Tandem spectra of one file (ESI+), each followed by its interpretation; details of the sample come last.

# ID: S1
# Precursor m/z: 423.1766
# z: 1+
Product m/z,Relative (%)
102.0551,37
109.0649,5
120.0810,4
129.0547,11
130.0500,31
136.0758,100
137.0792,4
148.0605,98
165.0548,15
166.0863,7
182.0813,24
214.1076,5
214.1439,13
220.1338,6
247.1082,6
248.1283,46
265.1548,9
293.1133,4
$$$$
Likely formula C20H26N2O8 ([M+H]+, ion C20H27N2O8+). Likely class: Carboxylic acids and derivatives. RT = 234 s.
Annotated peaks: 102.0551: C4H8NO2+ | 109.0649: C7H9O+ | 129.0547: C6H9O3+ | 130.0500: C5H8NO3+ | 136.0758: C8H10NO+ | 148.0605: C5H10NO4+ | 165.0548: C9H9O3+ | 166.0863: C9H12NO2+ | 182.0813: C9H12NO3+ | 214.1076: C10H16NO4+ | 214.1439: C11H20NO3+ | 220.1338: C13H18NO2+ | 247.1082: C13H15N2O3+ | 248.1283: C14H18NO3+ | 265.1548: C14H21N2O3+ | 293.1133: C14H17N2O5+

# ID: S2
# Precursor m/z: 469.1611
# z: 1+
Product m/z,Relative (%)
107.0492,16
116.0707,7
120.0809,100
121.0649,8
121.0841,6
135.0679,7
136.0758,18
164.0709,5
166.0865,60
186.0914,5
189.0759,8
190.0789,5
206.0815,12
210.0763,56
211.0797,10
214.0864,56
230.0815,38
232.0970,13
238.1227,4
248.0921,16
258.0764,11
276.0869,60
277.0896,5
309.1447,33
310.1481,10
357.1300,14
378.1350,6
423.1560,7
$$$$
Level 4: C24H25N2O8+. RT = 251 s.
Annotated peaks: 107.0492: C7H7O+ | 116.0707: C5H10NO2+ | 121.0649: C8H9O+ | 136.0758: C8H10NO+ | 164.0709: C9H10NO2+ | 166.0865: C9H12NO2+ | 186.0914: C12H12NO+ | 189.0759: C8H13O5+ | 206.0815: C11H12NO3+ | 210.0763: C10H12NO4+ | 214.0864: C13H12NO2+ | 230.0815: C13H12NO3+ | 232.0970: C13H14NO3+ | 238.1227: C16H16NO+ | 248.0921: C13H14NO4+ | 258.0764: C14H12NO4+ | 276.0869: C14H14NO5+ | 378.1350: C22H20NO5+ | 423.1560: C23H23N2O6+

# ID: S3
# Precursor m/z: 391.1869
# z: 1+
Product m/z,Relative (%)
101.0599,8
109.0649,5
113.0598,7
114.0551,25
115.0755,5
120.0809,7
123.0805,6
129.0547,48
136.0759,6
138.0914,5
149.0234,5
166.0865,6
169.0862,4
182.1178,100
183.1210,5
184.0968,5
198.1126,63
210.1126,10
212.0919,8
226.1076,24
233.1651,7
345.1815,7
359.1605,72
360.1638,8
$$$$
Likely formula C20H26N2O6 ([M+H]+, ion C20H27N2O6+). Likely class: Carboxylic acids and derivatives. RT = 251 s.
Annotated peaks: 101.0599: C5H9O2+ | 109.0649: C7H9O+ | 113.0598: C6H9O2+ | 114.0551: C5H8NO2+ | 115.0755: C6H11O2+ | 123.0805: C8H11O+ | 129.0547: C6H9O3+ | 136.0759: C8H10NO+ | 138.0914: C8H12NO+ | 149.0234: C8H5O3+ | 166.0865: C9H12NO2+ | 169.0862: C9H13O3+ | 182.1178: C10H16NO2+ | 184.0968: C9H14NO3+ | 198.1126: C10H16NO3+ | 210.1126: C11H16NO3+ | 212.0919: C10H14NO4+ | 226.1076: C11H16NO4+ | 233.1651: C14H21N2O+ | 345.1815: C19H25N2O4+ | 359.1605: C19H23N2O5+

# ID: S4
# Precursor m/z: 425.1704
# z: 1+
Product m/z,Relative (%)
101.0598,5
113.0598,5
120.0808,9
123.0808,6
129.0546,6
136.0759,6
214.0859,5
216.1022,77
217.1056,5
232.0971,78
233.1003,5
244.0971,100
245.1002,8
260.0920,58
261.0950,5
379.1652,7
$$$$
The ion is C23H25N2O6+. RT = 268 s.
Annotated peaks: 101.0598: C5H9O2+ | 113.0598: C6H9O2+ | 123.0808: C8H11O+ | 129.0546: C6H9O3+ | 136.0759: C8H10NO+ | 214.0859: C13H12NO2+ | 216.1022: C13H14NO2+ | 232.0971: C13H14NO3+ | 244.0971: C14H14NO3+ | 260.0920: C14H14NO4+ | 379.1652: C22H23N2O4+

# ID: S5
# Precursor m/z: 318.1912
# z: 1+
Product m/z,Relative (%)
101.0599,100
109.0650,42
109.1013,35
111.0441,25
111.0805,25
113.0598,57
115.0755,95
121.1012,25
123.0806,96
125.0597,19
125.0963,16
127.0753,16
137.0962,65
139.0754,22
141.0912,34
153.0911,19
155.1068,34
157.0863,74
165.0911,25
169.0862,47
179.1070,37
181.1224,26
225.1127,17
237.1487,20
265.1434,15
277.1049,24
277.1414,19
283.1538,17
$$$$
The ion is C15H28NO6+. RT = 268 s.
Annotated peaks: 101.0599: C5H9O2+ | 109.0650: C7H9O+ | 109.1013: C8H13+ | 111.0441: C6H7O2+ | 111.0805: C7H11O+ | 113.0598: C6H9O2+ | 115.0755: C6H11O2+ | 121.1012: C9H13+ | 123.0806: C8H11O+ | 125.0597: C7H9O2+ | 125.0963: C8H13O+ | 127.0753: C7H11O2+ | 137.0962: C9H13O+ | 139.0754: C8H11O2+ | 141.0912: C8H13O2+ | 153.0911: C9H13O2+ | 155.1068: C9H15O2+ | 157.0863: C8H13O3+ | 165.0911: C10H13O2+ | 169.0862: C9H13O3+ | 181.1224: C11H17O2+ | 225.1127: C12H17O4+ | 237.1487: C14H21O3+ | 265.1434: C15H21O4+ | 283.1538: C15H23O5+

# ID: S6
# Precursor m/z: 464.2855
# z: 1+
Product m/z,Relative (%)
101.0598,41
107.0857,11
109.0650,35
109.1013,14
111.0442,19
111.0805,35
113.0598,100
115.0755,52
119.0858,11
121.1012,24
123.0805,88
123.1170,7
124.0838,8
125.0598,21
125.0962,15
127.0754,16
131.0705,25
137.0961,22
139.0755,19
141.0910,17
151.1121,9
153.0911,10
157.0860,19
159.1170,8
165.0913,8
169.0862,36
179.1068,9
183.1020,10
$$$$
Likely formula C22H38O9 ([M+NH4]+, ion C22H42NO9+). RT = 378 s.
Annotated peaks: 101.0598: C5H9O2+ | 107.0857: C8H11+ | 109.0650: C7H9O+ | 109.1013: C8H13+ | 111.0442: C6H7O2+ | 111.0805: C7H11O+ | 113.0598: C6H9O2+ | 115.0755: C6H11O2+ | 119.0858: C9H11+ | 121.1012: C9H13+ | 123.0805: C8H11O+ | 123.1170: C9H15+ | 125.0598: C7H9O2+ | 125.0962: C8H13O+ | 127.0754: C7H11O2+ | 131.0705: C6H11O3+ | 137.0961: C9H13O+ | 139.0755: C8H11O2+ | 141.0910: C8H13O2+ | 151.1121: C10H15O+ | 153.0911: C9H13O2+ | 157.0860: C8H13O3+ | 159.1170: C12H15+ | 165.0913: C10H13O2+ | 169.0862: C9H13O3+ | 179.1068: C11H15O2+ | 183.1020: C10H15O3+

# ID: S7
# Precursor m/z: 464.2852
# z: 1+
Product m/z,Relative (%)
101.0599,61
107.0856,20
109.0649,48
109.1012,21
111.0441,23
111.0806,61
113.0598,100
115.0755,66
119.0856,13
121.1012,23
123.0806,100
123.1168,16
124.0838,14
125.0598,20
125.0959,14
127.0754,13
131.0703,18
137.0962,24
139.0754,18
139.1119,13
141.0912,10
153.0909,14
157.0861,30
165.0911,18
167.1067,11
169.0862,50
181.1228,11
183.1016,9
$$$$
Likely formula C22H38O9 ([M+NH4]+, ion C22H42NO9+). RT = 398 s.
Annotated peaks: 101.0599: C5H9O2+ | 107.0856: C8H11+ | 109.0649: C7H9O+ | 109.1012: C8H13+ | 111.0441: C6H7O2+ | 111.0806: C7H11O+ | 113.0598: C6H9O2+ | 115.0755: C6H11O2+ | 119.0856: C9H11+ | 121.1012: C9H13+ | 123.0806: C8H11O+ | 123.1168: C9H15+ | 125.0598: C7H9O2+ | 125.0959: C8H13O+ | 127.0754: C7H11O2+ | 131.0703: C6H11O3+ | 137.0962: C9H13O+ | 139.0754: C8H11O2+ | 139.1119: C9H15O+ | 141.0912: C8H13O2+ | 153.0909: C9H13O2+ | 157.0861: C8H13O3+ | 165.0911: C10H13O2+ | 167.1067: C10H15O2+ | 169.0862: C9H13O3+ | 181.1228: C11H17O2+ | 183.1016: C10H15O3+

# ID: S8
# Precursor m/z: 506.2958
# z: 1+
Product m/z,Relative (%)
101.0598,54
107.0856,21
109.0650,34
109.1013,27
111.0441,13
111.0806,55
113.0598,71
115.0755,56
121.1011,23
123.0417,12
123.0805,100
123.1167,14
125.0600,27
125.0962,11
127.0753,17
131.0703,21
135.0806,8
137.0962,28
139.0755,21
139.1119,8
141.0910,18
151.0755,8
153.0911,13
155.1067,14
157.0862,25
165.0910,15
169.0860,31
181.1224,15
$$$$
The ion is C24H44NO10+. RT = 404 s.
Annotated peaks: 101.0598: C5H9O2+ | 107.0856: C8H11+ | 109.0650: C7H9O+ | 109.1013: C8H13+ | 111.0441: C6H7O2+ | 111.0806: C7H11O+ | 113.0598: C6H9O2+ | 115.0755: C6H11O2+ | 121.1011: C9H13+ | 123.0805: C8H11O+ | 123.1167: C9H15+ | 125.0600: C7H9O2+ | 125.0962: C8H13O+ | 127.0753: C7H11O2+ | 131.0703: C6H11O3+ | 135.0806: C9H11O+ | 137.0962: C9H13O+ | 139.0755: C8H11O2+ | 139.1119: C9H15O+ | 141.0910: C8H13O2+ | 151.0755: C9H11O2+ | 153.0911: C9H13O2+ | 155.1067: C9H15O2+ | 157.0862: C8H13O3+ | 165.0910: C10H13O2+ | 169.0860: C9H13O3+ | 181.1224: C11H17O2+

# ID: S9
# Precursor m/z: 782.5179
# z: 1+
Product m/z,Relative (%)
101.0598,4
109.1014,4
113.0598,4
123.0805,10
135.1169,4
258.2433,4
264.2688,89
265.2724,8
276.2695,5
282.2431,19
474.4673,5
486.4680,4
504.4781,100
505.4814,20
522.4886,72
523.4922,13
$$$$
[M+H]+ of PI-Cer 33:1;O3, C39H76NO12P. RT = 448 s.
Annotated peaks: 101.0598: C5H9O2+ | 109.1014: C8H13+ | 113.0598: C6H9O2+ | 123.0805: C8H11O+ | 135.1169: C10H15+ | 258.2433: C15H32NO2+ | 264.2688: C18H34N+ | 276.2695: C19H34N+ | 282.2431: C17H32NO2+ | 474.4673: C32H60NO+ | 486.4680: C33H60NO+ | 504.4781: C33H62NO2+ | 522.4886: C33H64NO3+

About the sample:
Sample origin: Bacillus sp. BC15
Instrument: Q Exactive
Study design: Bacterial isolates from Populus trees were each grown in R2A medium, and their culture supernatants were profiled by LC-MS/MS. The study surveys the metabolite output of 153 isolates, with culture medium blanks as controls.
Run details: extract: methanol-water (1:1); strain: Bacillus sp. BC15; medium: R2A; method: C18 reverse phase, positive mode, Q Exactive; material: culture supernatant
Study: Populus trees 153 microbial isolates
Tags: Populus tree, Plant-microbiome
